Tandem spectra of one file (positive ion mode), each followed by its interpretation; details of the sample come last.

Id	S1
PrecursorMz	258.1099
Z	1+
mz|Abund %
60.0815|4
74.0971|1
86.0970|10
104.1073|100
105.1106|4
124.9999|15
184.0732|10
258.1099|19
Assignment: [M]+ of Glycero-3-phosphocholine (C8H21NO6P); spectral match. C[N+](C)(C)CCOP(=O)(O)OCC(O)CO. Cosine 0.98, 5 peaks. Retention 37 s.
Annotated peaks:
- 60.0815 C3H10N+
- 86.0970 C5H12N+
- 104.1073 C5H14NO+
- 124.9999 C2H6O4P+
- 258.1099 C8H21NO6P+ (precursor)

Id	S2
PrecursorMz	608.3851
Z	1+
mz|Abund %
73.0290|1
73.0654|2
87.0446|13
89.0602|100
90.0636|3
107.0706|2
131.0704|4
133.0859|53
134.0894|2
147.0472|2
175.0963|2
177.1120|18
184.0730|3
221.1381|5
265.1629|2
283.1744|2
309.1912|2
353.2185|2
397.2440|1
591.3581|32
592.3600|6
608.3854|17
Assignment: Level 3: C26H54O14 | [M+NH4]+ | HO-PEG13-OH or isomer | OCCOCCOCCOCCOCCOCCOCCOCCOCCOCCOCCOCCOCCO. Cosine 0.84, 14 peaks. Retention 38 s.
Annotated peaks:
- 73.0654 C4H9O+
- 87.0446 C4H7O2+
- 89.0602 C4H9O2+
- 133.0859 C6H13O3+
- 177.1120 C8H17O4+
- 221.1381 C10H21O5+
- 309.1912 C14H29O7+
- 608.3854 C26H58NO14+ (precursor)

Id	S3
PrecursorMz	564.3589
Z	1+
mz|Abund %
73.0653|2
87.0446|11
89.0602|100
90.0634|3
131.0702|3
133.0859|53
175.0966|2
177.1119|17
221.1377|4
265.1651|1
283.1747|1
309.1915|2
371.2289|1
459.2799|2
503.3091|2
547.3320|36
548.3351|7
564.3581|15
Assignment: Level 2: dodecaethylene glycol | C24H50O13 | [M+NH4]+ | OCCOCCOCCOCCOCCOCCOCCOCCOCCOCCOCCOCCO. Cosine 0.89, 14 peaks. Retention 38 s.
Annotated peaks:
- 73.0653 C4H9O+
- 87.0446 C4H7O2+
- 89.0602 C4H9O2+
- 131.0702 C6H11O3+
- 133.0859 C6H13O3+
- 175.0966 C8H15O4+
- 177.1119 C8H17O4+
- 221.1377 C10H21O5+
- 265.1651 C12H25O6+
- 309.1915 C14H29O7+
- 547.3320 C24H51O13+ (NH3 lost)
- 564.3581 C24H54NO13+ (precursor)

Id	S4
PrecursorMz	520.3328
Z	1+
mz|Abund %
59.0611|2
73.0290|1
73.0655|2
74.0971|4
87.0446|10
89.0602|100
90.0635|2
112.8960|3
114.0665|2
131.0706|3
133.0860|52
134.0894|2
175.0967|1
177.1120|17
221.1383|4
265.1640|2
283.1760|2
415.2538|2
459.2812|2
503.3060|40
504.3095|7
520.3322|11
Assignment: undecaethylene glycol, C22H46O12, [M+NH4]+, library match (level 2). SMILES OCCOCCOCCOCCOCCOCCOCCOCCOCCOCCOCCO. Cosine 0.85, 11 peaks. Retention 38 s.
Annotated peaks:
- 73.0655 C4H9O+
- 87.0446 C4H7O2+
- 89.0602 C4H9O2+
- 131.0706 C6H11O3+
- 133.0860 C6H13O3+
- 175.0967 C8H15O4+
- 177.1120 C8H17O4+
- 221.1383 C10H21O5+
- 503.3060 C22H47O12+ (NH3 lost)
- 520.3322 C22H50NO12+ (precursor)

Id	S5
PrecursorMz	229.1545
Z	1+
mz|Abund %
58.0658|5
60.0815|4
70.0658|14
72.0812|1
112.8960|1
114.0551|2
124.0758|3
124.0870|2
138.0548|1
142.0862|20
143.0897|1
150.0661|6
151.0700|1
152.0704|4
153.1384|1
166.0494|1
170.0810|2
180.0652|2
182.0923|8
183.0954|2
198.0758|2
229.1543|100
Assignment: Ion formula C11H21N2O3+; adduct and structure open. Likely class: Carboxylic acids and derivatives. Estimated probability 0.92. Retention 39 s.
Chance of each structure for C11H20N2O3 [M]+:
- Tmap, CC(C(=O)N1CCCC1C(=O)[O-])[N+](C)(C)C, p=10%
- none of these, p=90%
Annotated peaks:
- 58.0658 C3H8N+
- 60.0815 C3H10N+
- 70.0658 C4H8N+
- 72.0812 C4H10N+
- 114.0551 C5H8NO2+
- 124.0758 C7H10NO+
- 142.0862 C7H12NO2+ (C4H9NO lost)
- 152.0704 C8H10NO2+ (C3H11NO lost)
- 153.1384 C9H17N2+ (C2H4O3 lost)
- 170.0810 C8H12NO3+ (C3H9N lost)
- 229.1543 C11H21N2O3+ (precursor)

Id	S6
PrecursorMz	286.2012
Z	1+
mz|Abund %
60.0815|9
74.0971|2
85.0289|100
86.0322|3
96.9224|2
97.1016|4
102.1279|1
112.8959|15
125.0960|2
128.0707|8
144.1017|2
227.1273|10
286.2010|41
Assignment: Lipid: CAR 8:1 (C15H27NO4, [M+H]+). Retention 40 s.
Annotated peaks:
- 60.0815 C3H10N+
- 85.0289 C4H5O2+
- 97.1016 C7H13+
- 128.0707 C6H10NO2+
- 227.1273 C12H19O4+ (C3H9N lost)
- 286.2010 C15H28NO4+ (precursor)

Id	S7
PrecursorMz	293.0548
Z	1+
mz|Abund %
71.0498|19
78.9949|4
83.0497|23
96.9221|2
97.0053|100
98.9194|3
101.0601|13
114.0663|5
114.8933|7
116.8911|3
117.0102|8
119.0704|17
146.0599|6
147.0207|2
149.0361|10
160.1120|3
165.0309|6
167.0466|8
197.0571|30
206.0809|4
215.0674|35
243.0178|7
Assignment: Ion C7H19O8P2+, likely [M+H]+ of C7H18O8P2; structure open. Estimated probability 0.95. Retention 41 s.
Chance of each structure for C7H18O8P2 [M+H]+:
- CP(=O)(O)OCC(CO)(CO)COP(C)(=O)O, p=46%
- none of these, p=54%
Annotated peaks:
- 71.0498 C4H7O+
- 83.0497 C5H7O+
- 97.0053 CH6O3P+
- 101.0601 C5H9O2+
- 119.0704 C5H11O3+
- 149.0361 C5H10O3P+
- 165.0309 C5H10O4P+
- 167.0466 C5H12O4P+
- 197.0571 C6H14O5P+ (CH5O3P lost)
- 243.0178 C6H13O6P2+ (CH6O2 lost)

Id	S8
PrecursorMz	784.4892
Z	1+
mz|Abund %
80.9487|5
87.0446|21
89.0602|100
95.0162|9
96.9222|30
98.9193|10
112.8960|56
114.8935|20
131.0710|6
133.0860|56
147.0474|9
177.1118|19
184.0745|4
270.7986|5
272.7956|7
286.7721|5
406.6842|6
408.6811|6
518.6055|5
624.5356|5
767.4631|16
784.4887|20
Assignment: HO-PEG17-OH, OCCOCCOCCOCCOCCOCCOCCOCCOCCOCCOCCOCCOCCOCCOCCOCCOCCO; C34H70O18, [M+NH4]+. No standard was run. Likely class: Organooxygen compounds. Estimated probability 0.99. Retention 42 s.
Chance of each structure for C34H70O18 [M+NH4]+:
- HO-PEG17-OH, OCCOCCOCCOCCOCCOCCOCCOCCOCCOCCOCCOCCOCCOCCOCCOCCOCCO, p=99%
- none of these, p=1%
Annotated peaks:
- 87.0446 C4H7O2+
- 89.0602 C4H9O2+
- 131.0710 C6H11O3+
- 133.0860 C6H13O3+
- 177.1118 C8H17O4+
- 767.4631 C34H71O18+ (NH3 lost)
- 784.4887 C34H74NO18+ (precursor)

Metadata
Source: Homo sapiens
Material: plasma
Extract: chloroform/methanol (2:1)
Dataset: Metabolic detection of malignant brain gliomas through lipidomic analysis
